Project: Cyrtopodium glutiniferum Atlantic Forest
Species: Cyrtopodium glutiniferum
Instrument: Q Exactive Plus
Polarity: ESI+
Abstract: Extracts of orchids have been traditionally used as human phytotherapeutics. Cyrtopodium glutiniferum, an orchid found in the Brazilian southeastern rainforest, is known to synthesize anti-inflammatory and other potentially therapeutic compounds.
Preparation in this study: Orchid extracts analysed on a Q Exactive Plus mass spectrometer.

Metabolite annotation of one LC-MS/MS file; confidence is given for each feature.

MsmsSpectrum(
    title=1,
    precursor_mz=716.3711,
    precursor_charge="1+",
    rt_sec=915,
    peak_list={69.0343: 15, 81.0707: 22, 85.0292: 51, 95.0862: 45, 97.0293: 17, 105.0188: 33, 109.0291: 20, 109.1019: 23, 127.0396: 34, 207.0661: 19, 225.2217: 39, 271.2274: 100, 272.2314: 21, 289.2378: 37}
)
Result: Likely formula C31H54O17 ([M+NH4]+, ion C31H58NO17+). Confidence 0.93.
Peak formulas, by exact mass: 69.0343: C4H5O+ | 81.0707: C6H9+ | 85.0292: C4H5O2+ | 95.0862: C7H11+ | 97.0293: C5H5O2+ | 105.0188: C3H5O4+ | 109.0291: C6H5O2+ | 109.1019: C8H13+ | 127.0396: C6H7O3+ | 207.0661: C11H11O4+ | 225.2217: C15H29O+ | 271.2274: C16H31O3+

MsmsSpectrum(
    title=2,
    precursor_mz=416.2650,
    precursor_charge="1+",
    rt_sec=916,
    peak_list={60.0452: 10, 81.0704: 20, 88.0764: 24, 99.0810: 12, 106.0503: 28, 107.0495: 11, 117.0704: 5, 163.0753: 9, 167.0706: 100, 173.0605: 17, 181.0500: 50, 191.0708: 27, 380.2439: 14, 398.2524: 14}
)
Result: Likely formula C21H37NO7 ([M+H]+, ion C21H38NO7+). Confidence 0.95.
Peak formulas, by exact mass: 60.0452: C2H6NO+ | 81.0704: C6H9+ | 88.0764: C4H10NO+ | 99.0810: C6H11O+ | 106.0503: C3H8NO3+ | 107.0495: C7H7O+ | 117.0704: C9H9+ | 163.0753: C10H11O2+ | 167.0706: C9H11O3+ | 173.0605: C11H9O2+ | 181.0500: C9H9O4+ | 191.0708: C11H11O3+

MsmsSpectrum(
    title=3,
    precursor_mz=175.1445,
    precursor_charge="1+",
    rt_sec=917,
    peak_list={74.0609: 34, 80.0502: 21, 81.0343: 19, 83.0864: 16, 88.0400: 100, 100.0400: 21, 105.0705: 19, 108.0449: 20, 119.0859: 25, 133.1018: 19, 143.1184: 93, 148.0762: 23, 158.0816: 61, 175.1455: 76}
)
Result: Composition C8H19N2O2+; not identified further. Confidence 0.97.
Peak formulas, by exact mass: 74.0609: C3H8NO+ | 80.0502: C5H6N+ (loss of C3H13NO2) | 81.0343: C5H5O+ (loss of C3H14N2O) | 83.0864: C6H11+ (loss of C2H8N2O2) | 88.0400: C3H6NO2+ (loss of C5H13N) | 143.1184: C7H15N2O+ (loss of CH4O) | 175.1455: precursor
Candidates for C8H18N2O2 [M+H]+, with the chance of each: methyl N-(6-aminohexyl)carbamate, COC(=O)NCCCCCCN, p=5% | NCCCCCCNC(=O)CO (in silico), p=5% | none of these, p=90%

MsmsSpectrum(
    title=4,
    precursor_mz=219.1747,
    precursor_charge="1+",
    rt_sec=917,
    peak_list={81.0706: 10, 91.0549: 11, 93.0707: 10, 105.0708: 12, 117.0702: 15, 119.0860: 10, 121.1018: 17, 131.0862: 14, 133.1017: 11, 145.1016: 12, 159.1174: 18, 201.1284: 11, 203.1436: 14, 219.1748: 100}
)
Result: Composition C15H23O+; not identified further. Confidence 1.00.
Peak formulas, by exact mass: 81.0706: C6H9+ | 91.0549: C7H7+ | 93.0707: C7H9+ | 105.0708: C8H9+ | 117.0702: C9H9+ | 119.0860: C9H11+ | 121.1018: C9H13+ (loss of C6H10O) | 131.0862: C10H11+ (loss of C5H12O) | 133.1017: C10H13+ (loss of C5H10O) | 145.1016: C11H13+ (loss of C4H10O) | 159.1174: C12H15+ (loss of C3H8O) | 203.1436: C14H19O+ (loss of CH4) | 219.1748: precursor

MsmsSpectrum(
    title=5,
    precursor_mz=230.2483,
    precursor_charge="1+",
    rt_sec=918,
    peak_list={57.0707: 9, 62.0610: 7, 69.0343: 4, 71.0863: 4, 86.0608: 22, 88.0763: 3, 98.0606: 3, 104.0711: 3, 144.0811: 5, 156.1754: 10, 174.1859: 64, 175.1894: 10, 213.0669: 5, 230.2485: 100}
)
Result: Likely formula C14H31NO ([M+H]+, ion C14H32NO+). Confidence 0.95.
Peak formulas, by exact mass: 57.0707: C4H9+ | 62.0610: C2H8NO+ | 71.0863: C5H11+ | 88.0763: C4H10NO+ | 156.1754: C10H22N+ (loss of C4H10O) | 174.1859: C10H24NO+ (loss of C4H8) | 230.2485: precursor

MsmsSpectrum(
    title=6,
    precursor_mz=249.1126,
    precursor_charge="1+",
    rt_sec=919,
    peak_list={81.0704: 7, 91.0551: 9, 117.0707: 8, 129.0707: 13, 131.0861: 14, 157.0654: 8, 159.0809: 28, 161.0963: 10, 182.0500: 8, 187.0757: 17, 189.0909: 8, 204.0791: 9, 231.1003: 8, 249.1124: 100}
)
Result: Composition C14H17O4+; not identified further. Confidence 1.00.
Peak formulas, by exact mass: 81.0704: C6H9+ | 91.0551: C7H7+ | 117.0707: C9H9+ | 129.0707: C10H9+ | 131.0861: C10H11+ | 157.0654: C11H9O+ (loss of C3H8O3) | 159.0809: C11H11O+ (loss of C3H6O3) | 161.0963: C11H13O+ (loss of C3H4O3) | 187.0757: C12H11O2+ (loss of C2H6O2) | 204.0791: C12H12O3+• | 249.1124: precursor
Candidates for C14H16O4 [M+H]+, with the chance of each: 8-(methoxymethoxy)-2,2-dimethylchromene-6-carbaldehyde, COCOc1cc(C=O)cc2c1OC(C)(C)C=C2, p=7% | COC(=O)C1(C)CCc2cc(OC)ccc2C1=O, p=5% | none of these, p=88%

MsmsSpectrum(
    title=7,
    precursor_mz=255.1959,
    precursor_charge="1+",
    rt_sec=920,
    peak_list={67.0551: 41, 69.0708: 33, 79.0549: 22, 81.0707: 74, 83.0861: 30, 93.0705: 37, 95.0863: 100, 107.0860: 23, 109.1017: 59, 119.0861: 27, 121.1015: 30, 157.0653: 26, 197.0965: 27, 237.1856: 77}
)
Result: Composition C15H27O3+; not identified further. Confidence 1.00.
Peak formulas, by exact mass: 67.0551: C5H7+ | 69.0708: C5H9+ | 79.0549: C6H7+ | 81.0707: C6H9+ | 83.0861: C6H11+ | 93.0705: C7H9+ | 95.0863: C7H11+ | 107.0860: C8H11+ | 109.1017: C8H13+ | 119.0861: C9H11+ | 121.1015: C9H13+ | 237.1856: C15H25O2+ (loss of H2O)

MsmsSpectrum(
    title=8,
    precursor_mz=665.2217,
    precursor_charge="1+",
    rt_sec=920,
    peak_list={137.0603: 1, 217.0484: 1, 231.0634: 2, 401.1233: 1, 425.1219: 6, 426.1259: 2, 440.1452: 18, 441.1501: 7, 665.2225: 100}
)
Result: Likely formula C33H38O13 ([M+Na]+, ion C33H38NaO13+). Confidence 0.99.
Peak formulas, by exact mass: 217.0484: C10H10NaO4+ | 231.0634: C11H12NaO4+ | 401.1233: C19H22NaO8+ | 425.1219: C21H22NaO8+ | 440.1452: C22H25NaO8+• | 665.2225: precursor
Candidates for C33H38O13 [M+Na]+, with the chance of each: HDPP-syringaresinol, COc1cc(C(=O)C(CO)Oc2c(OC)cc(C3OCC4C(c5cc(OC)c(O)c(OC)c5)OCC34)cc2OC)cc(OC)c1O (in silico), p=23% | none of these, p=77%

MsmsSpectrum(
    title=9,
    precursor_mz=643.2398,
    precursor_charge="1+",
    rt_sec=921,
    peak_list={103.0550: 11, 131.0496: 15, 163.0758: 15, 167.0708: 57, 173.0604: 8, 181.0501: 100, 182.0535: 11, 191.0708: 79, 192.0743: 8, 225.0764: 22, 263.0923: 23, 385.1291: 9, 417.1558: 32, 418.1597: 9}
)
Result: Likely formula C33H38O13 ([M+H]+, ion C33H39O13+). Confidence 0.88.
Peak formulas, by exact mass: 103.0550: C8H7+ | 131.0496: C9H7O+ | 163.0758: C10H11O2+ | 167.0708: C9H11O3+ | 173.0604: C11H9O2+ | 181.0501: C9H9O4+ | 191.0708: C11H11O3+ | 225.0764: C11H13O5+ | 263.0923: C14H15O5+ | 385.1291: C21H21O7+ | 417.1558: C22H25O8+

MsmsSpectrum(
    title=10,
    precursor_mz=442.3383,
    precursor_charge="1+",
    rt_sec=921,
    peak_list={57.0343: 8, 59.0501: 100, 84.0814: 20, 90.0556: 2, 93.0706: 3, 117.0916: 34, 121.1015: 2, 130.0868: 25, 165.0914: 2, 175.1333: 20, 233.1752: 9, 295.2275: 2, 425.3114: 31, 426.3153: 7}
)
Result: Composition C21H48NO8+; not identified further. Likely class: Organooxygen compounds. Confidence 1.00.
Peak formulas, by exact mass: 57.0343: C3H5O+ | 59.0501: C3H7O+ | 117.0916: C6H13O2+ | 175.1333: C9H19O3+ | 233.1752: C12H25O4+

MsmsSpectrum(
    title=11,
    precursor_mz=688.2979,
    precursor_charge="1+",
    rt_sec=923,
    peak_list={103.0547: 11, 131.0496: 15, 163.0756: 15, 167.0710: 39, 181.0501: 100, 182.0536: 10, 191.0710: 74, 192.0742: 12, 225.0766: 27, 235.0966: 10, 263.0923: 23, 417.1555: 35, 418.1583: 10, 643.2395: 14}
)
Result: Likely formula C35H42O13 ([M+NH4]+, ion C35H46NO13+). Confidence 0.94.
Peak formulas, by exact mass: 103.0547: C8H7+ | 131.0496: C9H7O+ | 163.0756: C10H11O2+ | 167.0710: C9H11O3+ | 181.0501: C9H9O4+ | 191.0710: C11H11O3+ | 225.0766: C11H13O5+ | 263.0923: C14H15O5+ | 417.1555: C22H25O8+

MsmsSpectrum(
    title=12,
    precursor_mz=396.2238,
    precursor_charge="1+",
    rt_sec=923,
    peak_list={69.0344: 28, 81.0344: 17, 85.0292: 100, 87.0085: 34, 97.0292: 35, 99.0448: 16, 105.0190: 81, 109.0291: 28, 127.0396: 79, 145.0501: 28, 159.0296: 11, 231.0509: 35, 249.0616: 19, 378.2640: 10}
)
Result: Likely formula C17H30O9 ([M+NH4]+, ion C17H34NO9+). Likely class: Fatty Acyls. Confidence 0.98.
Peak formulas, by exact mass: 69.0344: C4H5O+ | 81.0344: C5H5O+ | 85.0292: C4H5O2+ | 87.0085: C3H3O3+ | 97.0292: C5H5O2+ | 99.0448: C5H7O2+ | 105.0190: C3H5O4+ | 109.0291: C6H5O2+ | 127.0396: C6H7O3+ | 145.0501: C6H9O4+ | 159.0296: C6H7O5+
Candidates for C17H30O9 [M+NH4]+, with the chance of each: CCCCCCCCOC1OC(COC(=O)CC(=O)O)C(O)C(O)C1O (in silico), p=17% | none of these, p=83%
